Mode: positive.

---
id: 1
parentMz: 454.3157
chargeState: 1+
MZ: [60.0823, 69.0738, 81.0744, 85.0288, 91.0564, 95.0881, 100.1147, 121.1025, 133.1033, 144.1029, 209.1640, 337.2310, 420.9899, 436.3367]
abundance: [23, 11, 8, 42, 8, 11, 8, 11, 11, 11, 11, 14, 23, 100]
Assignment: Level 3: CAR 18:3;O2 | C25H43NO6 | [M+H]+. Only the carbons, unsaturation and extra oxygens of the chain are known. RT = 3.2 min.
Annotated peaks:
m/z 144.1029 C7H14NO2+
m/z 133.1033 C10H13+
m/z 121.1025 C9H13+
m/z 91.0564 C7H7+
m/z 85.0288 C4H5O2+
m/z 60.0823 C3H10N+

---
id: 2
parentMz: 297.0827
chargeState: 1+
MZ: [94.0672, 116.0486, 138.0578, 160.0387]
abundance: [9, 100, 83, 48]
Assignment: Composition C14H14N2NaO4+; not identified further. Class: Pyridines and derivatives. Estimated probability 0.99. RT = 3.4 min.
Annotated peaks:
m/z 160.0387 C7H7NNaO2+
m/z 116.0486 C6H7NNa+
m/z 94.0672 C6H8N+

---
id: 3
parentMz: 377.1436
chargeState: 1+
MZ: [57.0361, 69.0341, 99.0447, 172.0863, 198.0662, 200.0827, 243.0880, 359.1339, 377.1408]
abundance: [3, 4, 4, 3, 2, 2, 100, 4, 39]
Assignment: [M+H]+, C17H20N4O6, c12nc(=O)[nH]c(=O)c-1nc1cc(C)c(C)cc1n2CC(O)C(O)C(O)CO, Riboflavin [level 2]. Class: Organoheterocyclic compounds > Pteridines and derivatives. RT = 3.3 min.
Annotated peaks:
m/z 200.0827 C11H10N3O+
m/z 99.0447 C5H7O2+
m/z 69.0341 C4H5O+

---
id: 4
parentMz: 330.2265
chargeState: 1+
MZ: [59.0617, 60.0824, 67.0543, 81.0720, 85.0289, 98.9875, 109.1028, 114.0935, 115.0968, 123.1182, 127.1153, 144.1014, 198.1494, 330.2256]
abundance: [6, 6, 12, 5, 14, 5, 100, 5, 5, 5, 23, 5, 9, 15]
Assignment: Composition C17H32NO5+; not identified further. Estimated probability 1.00. RT = 3.4 min.
Annotated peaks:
m/z 198.1494 C11H20NO2+
m/z 123.1182 C9H15+
m/z 114.0935 C6H12NO+
m/z 109.1028 C8H13+
m/z 85.0289 C4H5O2+
m/z 81.0720 C6H9+
m/z 67.0543 C5H7+
m/z 60.0824 C3H10N+

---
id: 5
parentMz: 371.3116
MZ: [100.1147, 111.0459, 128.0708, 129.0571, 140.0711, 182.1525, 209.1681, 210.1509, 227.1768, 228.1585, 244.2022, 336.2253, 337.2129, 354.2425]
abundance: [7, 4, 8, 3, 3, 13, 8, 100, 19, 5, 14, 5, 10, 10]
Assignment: Not annotated. RT = 3.2 min

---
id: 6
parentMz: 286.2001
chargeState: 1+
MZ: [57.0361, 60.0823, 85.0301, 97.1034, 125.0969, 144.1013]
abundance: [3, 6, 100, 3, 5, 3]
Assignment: Composition C15H28NO4+; not identified further. Class: Fatty Acyls. Estimated probability 1.00. RT = 3.2 min.
Annotated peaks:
m/z 125.0969 C8H13O+
m/z 85.0301 C4H5O2+
m/z 60.0823 C3H10N+

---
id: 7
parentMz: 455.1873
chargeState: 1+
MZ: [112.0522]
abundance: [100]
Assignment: Composition C18H27N6O8+; not identified further. Class: Pyrimidine nucleosides. Estimated probability 0.97. RT = 3.2 min.
Candidates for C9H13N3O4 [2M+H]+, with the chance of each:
Deoxycytidine, N=c1ccn(C2CC(O)C(CO)O2)c(O)n1: 30%
CC1OC(n2ccc(N)nc2=O)C(O)C1O: 3%
other: 67%
Annotated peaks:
m/z 112.0522 C4H6N3O+

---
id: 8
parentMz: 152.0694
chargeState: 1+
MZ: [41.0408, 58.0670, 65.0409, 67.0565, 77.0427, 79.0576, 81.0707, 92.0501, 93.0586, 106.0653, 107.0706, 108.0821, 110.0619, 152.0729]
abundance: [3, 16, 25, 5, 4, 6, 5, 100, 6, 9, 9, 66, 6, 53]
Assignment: Composition C8H10NO2+; not identified further. Class: Pyridines and derivatives. Estimated probability 0.99. RT = 3.1 min.
Candidates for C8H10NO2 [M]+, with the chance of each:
1,6-dimethylpyridin-1-ium-2-carboxylic acid, Cc1cccc(C(=O)O)[n+]1C: 10%
1,5-dimethylpyridin-1-ium-3-carboxylic acid, Cc1cc(C(=O)O)c[n+](C)c1: 3%
Cc1ccc(C(=O)O)[n+](C)c1 (in silico): 3%
other: 84%
Annotated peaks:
m/z 152.0729 precursor
m/z 110.0619 C6H8NO+ loss of C2H2O
m/z 108.0821 C7H10N+ loss of CO2
m/z 106.0653 C7H8N+ loss of CH2O2
m/z 92.0501 C6H6N+ loss of C2H4O2
m/z 81.0707 C6H9+ loss of C2HNO2

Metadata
Organism or sample type: Haliotis discus hannai
MS platform: ABI Sciex 5600 TripleTOF
Run details: treatment: 31 °C acute heat for 3 hours; material: hepatopancreas; acclimation: 30 °C for 62 days; method: positive ion mode, HILIC; chromatography: HILIC; Acquity UPLC BEH Amide (100 x 2.1mm, 1.7µm); heat exposure: group H exposure to 31°C for 3hours
Title: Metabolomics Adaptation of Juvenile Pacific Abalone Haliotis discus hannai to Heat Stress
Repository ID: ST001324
